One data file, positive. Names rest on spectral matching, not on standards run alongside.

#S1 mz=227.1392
strong (>30%): 86.0969 [C5H12N+ loss of C6H7NO3] 227.1389 [precursor]
medium (5-30%): 86.0606 [C4H8NO+ loss of C7H11NO2] 114.0552 [C5H8NO2+ loss of C6H11NO] 114.0916 [C6H12NO+ loss of C5H7NO2] 181.1335 [C10H17N2O+ loss of CH2O2] 199.1442 [C10H19N2O2+ loss of CO]
weak (<5%): 68.0501 [C4H6N+ loss of C7H13NO3] 70.0658 72.0450 136.1121 [C9H14N+ loss of C2H5NO3] 153.1387 [C9H17N2+ loss of C2H2O3] 154.1227 179.0816 209.1282
Assignment: [M+H]+, C11H18N2O3, CC(C)CC1NC(=O)C2CC(O)CN2C1=O, cyclo(L-Leu-L-4-Hyp) [level 2] Isomers are not excluded. Elutes at 1.2 min.

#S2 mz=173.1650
strong (>30%): 86.0970 [C5H12N+ loss of C4H9NO]
medium (5-30%): 60.0815 [C3H10N+ loss of C6H11NO] 90.9038 131.9299 149.9404
weak (<5%): 167.9508 173.1646 [precursor]
Assignment: Likely formula C9H20N2O ([M+H]+, ion C9H21N2O+). Likely class: Carboxylic acids and derivatives. (p = 0.97). Elutes at 1.2 min.

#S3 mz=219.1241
strong (>30%): 120.0811 [C8H10N+ loss of C3H5N3O] 160.0507 [C8H6N3O+ loss of C3H9N]
medium (5-30%): 146.0969 [C10H12N+ loss of CH3N3O] 159.0670 [C8H7N4+ loss of C3H8O] 219.1279
weak (<5%): 72.0449 86.0604 91.0547 160.0753 174.0915 178.0606 191.1172 201.1148 [C11H13N4+ loss of H2O] 203.1429
Assignment: Composition C11H15N4O+; not identified further. (p = 0.98). Elutes at 1.4 min.

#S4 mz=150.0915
strong (>30%): 105.0703 [C8H9+ loss of CH3NO]
medium (5-30%): 91.0547 [C7H7+ loss of C2H5NO] 133.0650 [C9H9O+ loss of NH3] 150.0914 [precursor]
weak (<5%): 90.9036 105.0340
Assignment: Composition C9H12NO+; not identified further. Likely class: Benzene and substituted derivatives. (p = 1.00). Elutes at 1.9 min.

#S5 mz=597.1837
strong (>30%): 343.0770
medium (5-30%): 353.0614 371.0716 569.1882 [C22H32F3N4O8S+ loss of CO]
weak (<5%): 297.0723 325.0668
Assignment: Level 4: C23H31F3N4O9S | [M+H]+. Elutes at 1.9 min.

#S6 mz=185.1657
strong (>30%): 74.0971 [C4H12N+ loss of C6H9NO] 86.0970 [C5H12N+ loss of C5H9NO] 140.1434 [C9H18N+ loss of CH3NO]
medium (5-30%): 57.0706 [C4H9+ loss of C6H12N2O] 72.0814 [C4H10N+ loss of C6H11NO] 84.0813 [C5H10N+ loss of C5H11NO] 112.1126 [C7H14N+ loss of C3H7NO] 114.0917 [C6H12NO+ loss of C4H9N] 140.1074 [C8H14NO+ loss of C2H7N] 157.1337 [C8H17N2O+ loss of C2H4] 185.1649 [precursor]
weak (<5%): 55.0550 69.0706 70.0657 72.0450 116.9723
Assignment: Composition C10H21N2O+; not identified further. (p = 1.00). Elutes at 2.0 min.

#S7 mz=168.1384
strong (>30%): 84.0813 [C5H10N+ loss of C5H8O] 116.9666 139.9821 168.1386 [precursor]
medium (5-30%): 55.0550 [C4H7+ loss of C6H11NO] 57.0707 [C4H9+ loss of C6H9NO] 67.0549 [C5H7+ loss of C5H11NO] 70.0659 [C4H8N+ loss of C6H10O] 72.0815 [C4H10N+ loss of C6H8O] 81.0706 [C6H9+ loss of C4H9NO] 98.0965 [C6H12N+ loss of C4H6O] 112.0761 [C6H10NO+ loss of C4H8] 126.0917 [C7H12NO+ loss of C3H6] 140.1266 140.1438 [C9H18N+ loss of CO] 144.9623 150.1276 [C10H16N+ loss of H2O]
weak (<5%): 69.0706 [C5H9+ loss of C5H9NO] 80.9455 83.0496 98.0604 [C5H8NO+ loss of C5H10] 99.0812 [C6H11O+ loss of C4H7N] 108.0810 112.1119 122.0969 140.0899 154.9694
Assignment: Composition C10H18NO+; not identified further. (p = 1.00). Elutes at 2.0 min.

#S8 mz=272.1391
strong (>30%): 227.1180 [C14H15N2O+ loss of CH3NO] 255.1128 [C15H15N2O2+ loss of NH3]
medium (5-30%): 185.0711 [C11H9N2O+ loss of C4H9NO] 203.0816 [C11H11N2O2+ loss of C4H7N] 272.1399 [precursor]
weak (<5%): 120.0447 231.0765
Assignment: Ion formula probably C15H18N3O2+. (p = 0.69). Elutes at 2.0 min.
Structure candidates for C15H17N3O2 [M+H]+, most likely first: O=C(Cc1c[nH]c2ccccc12)NC(=O)C1CCCN1 (in silico): 0.19 | none of these: 0.81

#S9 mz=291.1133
strong (>30%): 273.1023 [C18H13N2O+ loss of H2O]
medium (5-30%): 116.0710 158.0602 [C10H8NO+ loss of C8H7NO] 291.1155 [precursor]
weak (<5%): 70.0657 [C4H8N+] 120.0812 130.0652 [C9H8N+ loss of C9H7NO2] 138.0665 206.1291 218.9564 256.0996 272.0948
Assignment: Likely formula C18H14N2O2 ([M+H]+, ion C18H15N2O2+). (p = 0.96). Elutes at 2.1 min.

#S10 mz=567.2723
strong (>30%): 130.0653 [C9H8N+] 284.1396 [C16H18N3O2+]
medium (5-30%): 132.0818 [C9H10N+] 140.0169 170.0602 [C11H8NO+] 221.0706 [C14H9N2O+] 221.2303 459.1871
Assignment: Composition C32H35N6O4+; not identified further. (p = 1.00). Elutes at 2.1 min.
Structure candidates for C16H17N3O2 [2M+H]+, most likely first: cyclo(L-Trp-L-Pro), O=C1NC(Cc2c[nH]c3ccccc23)C(=O)N2CCCC12: 0.30 | none of these: 0.70

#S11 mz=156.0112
strong (>30%): 65.0393 [C5H5+ loss of CHNO2S] 92.0500 [C6H6N+ loss of O2S] 108.0448 [C6H6NO+ loss of OS] 110.0604
medium (5-30%): 68.0502 [C4H6N+ loss of C2O2S] 156.0115 [precursor]
weak (<5%): 78.0345 79.0185 80.0501 [C5H6N+ loss of CO2S] 86.0970 96.0449 120.0560
Assignment: Composition C6H6NO2S+; not identified further. Possibly formed in the source. (p = 1.00). Elutes at 2.1 min.

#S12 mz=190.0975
strong (>30%): 147.0792 [C8H9N3+•] 190.0978 [precursor]
medium (5-30%): 117.0702 [C9H9+ loss of CH3N3O] 145.0650 148.0870 [C8H10N3+ loss of C2H2O]
weak (<5%): 107.0609 [C6H7N2+ loss of C4H5NO] 129.0702 144.0809 172.0739 173.0598
Assignment: Likely formula C10H11N3O ([M+H]+, ion C10H12N3O+). (p = 0.99). Elutes at 2.1 min.

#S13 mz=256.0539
strong (>30%): 92.0500 [C6H6N+ loss of C7H4N2OS] 108.0448 [C6H6NO+ loss of C7H4N2S] 158.0067
medium (5-30%): 68.0502 93.0580 99.0557 109.0481 138.0551 139.0585 147.0792 156.0115 157.0150 160.0870 188.0820 256.0556 [precursor]
weak (<5%): 65.0393 94.0666 107.0608 110.0501 110.0603 146.0714 148.0874 196.0331
Assignment: C13H10N3OS+ fits the precursor and fragments; [M+H]+ of C13H9N3OS. Structure not assigned. Elutes at 2.1 min.

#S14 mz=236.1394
strong (>30%): 194.0926 [C9H12N3O2+ loss of C3H6] 236.1397 [precursor]
medium (5-30%): 86.0970 [C5H12N+ loss of C7H6N2O2] 87.1005 219.1487
weak (<5%): 97.0763 105.0699 106.0736 121.0652 122.0967 123.0550 123.0998 125.0714 160.0872 [C9H10N3+ loss of C3H8O2] 166.0981 [C8H12N3O+ loss of C4H6O] 177.0664 180.0771 [C8H10N3O2+ loss of C4H8] 191.1549 193.0845 208.1443 221.1169
Assignment: Composition C12H18N3O2+; not identified further. (p = 0.95). Elutes at 2.2 min.

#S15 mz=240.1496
strong (>30%): 240.1494 [precursor]
medium (5-30%): 157.0761 [C10H9N2+ loss of C5H9N] 184.0869 [C11H10N3+ loss of C4H8] 211.1108 [C13H13N3+•]
weak (<5%): 60.0356 130.0651 [C9H8N+ loss of C6H10N2] 139.0500 156.0685 171.0916 [C11H11N2+ loss of C4H7N] 195.1132 210.1026 [C13H12N3+ loss of C2H6] 222.0741
Assignment: Ion formula probably C15H18N3+. (p = 0.83). Elutes at 2.4 min.
Structure candidates for C15H17N3 [M+H]+, most likely first: CCC(C)c1ncc(-c2c[nH]c3ccccc23)[nH]1 (in silico): 0.13 | none of these: 0.87

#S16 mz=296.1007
strong (>30%): 296.1010 [precursor]
medium (5-30%): 74.0971 108.0446 [C6H6NO+ loss of C8H9N2NaO2] 134.0603 [C8H8NO+ loss of C6H7N2NaO2] 136.0757 [C8H10NO+ loss of C6H5N2NaO2] 160.0868 [C9H10N3+ loss of C5H5NaO3] 188.0819 [C10H10N3O+ loss of C4H5NaO2] 198.0220
weak (<5%): 65.0393 [C5H5+] 93.0338 [C6H5O+] 93.0579 [C6H7N+•] 99.0558 [C4H7N2O+ loss of C10H8NNaO2] 130.0657 [C9H8N+ loss of C5H7N2NaO3] 147.0789 [C8H12NaO+ loss of C6H3N3O2] 150.0550 [C8H8NO2+ loss of C6H7N2NaO] 153.1026 [C8H13N2O+ loss of C6H2NNaO2] 162.0663 [C8H8N3O+ loss of C6H7NaO2] 183.1125 189.0894 190.0973 [C10H12N3O+ loss of C4H3NaO2] 194.0378 209.1090 225.1457 251.1183 255.9945 260.1067 268.1466
Assignment: Composition C14H15N3NaO3+; not identified further. This ion alone may not settle the call. (p = 0.97). Elutes at 2.4 min.

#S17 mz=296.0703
strong (>30%): 108.0448 [C6H6NO+ loss of C6H8N2O3S] 134.0602 [C8H8NO+ (piece *c1ccc(NC(C)=O)cc1)] 136.0760 [C8H10NO+ (piece *c1ccc(NC(C)=O)cc1)] 188.0823 [C10H10N3O+ loss of C2H4O3S] 198.0220 [C8H8NO3S+ (piece *S(=O)(=O)c1ccc(NC(C)=O)cc1)] 296.0692 [precursor]
medium (5-30%): 65.0392 [C5H5+] 74.0970 93.0346 [C6H5O+] 93.0582 [C6H7N+•] 99.0555 [C4H7N2O+ (piece *Nc1cc(C)on1)] 146.0712 [C8H8N3+ loss of C4H6O4S] 147.0788 150.0548 [C8H8NO2+ loss of C4H6N2O2S] 152.0699 [C8H10NO2+ loss of C4H4N2O2S] 156.0115 [C6H6NO2S+ loss of C6H8N2O2] 160.0867 [C9H10N3+ loss of C3H4O4S] 162.0664 [C8H8N3O+ loss of C4H6O3S] 178.0322 179.0354 179.0805 190.0973 [C10H12N3O+ loss of C2H2O3S] 194.0383 [C8H8N3OS+ loss of C4H6O3] 221.9335 221.9570 236.0487 [C10H10N3O2S+ loss of C2H4O2]
weak (<5%): 58.9529 74.9665 151.0862 174.0220 [C6H8NO3S+ loss of C6H6N2O] 176.0279 [C8H6N3S+ loss of C4H8O4] 183.9796 189.0898 201.0679 211.0874 279.1155
Assignment: [M+H]+, C12H13N3O4S, CC(=O)Nc1ccc(S(=O)(=O)Nc2cc(C)on2)cc1, Acetyl-sulfamethoxazole [level 2]. Elutes at 2.4 min.

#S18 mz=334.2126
strong (>30%): 74.0970 [C4H12N+]
medium (5-30%): 57.0704 [C4H9+] 85.0404 [C3H5N2O+]
weak (<5%): 70.0652 91.0548 120.0447 130.0653 [C9H8N+] 159.0918 [C10H11N2+ loss of C8H17NO3] 169.0760 185.0715 189.0327 316.1447
Assignment: Best formula C18H27N3O3 as [M+H]+; not identified further. Elutes at 2.5 min.

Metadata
Species: Bacillus subtilis
Treatment: sulfamethoxazole
Project: ChemProp2-Xenobiotic Metabolism
Keywords: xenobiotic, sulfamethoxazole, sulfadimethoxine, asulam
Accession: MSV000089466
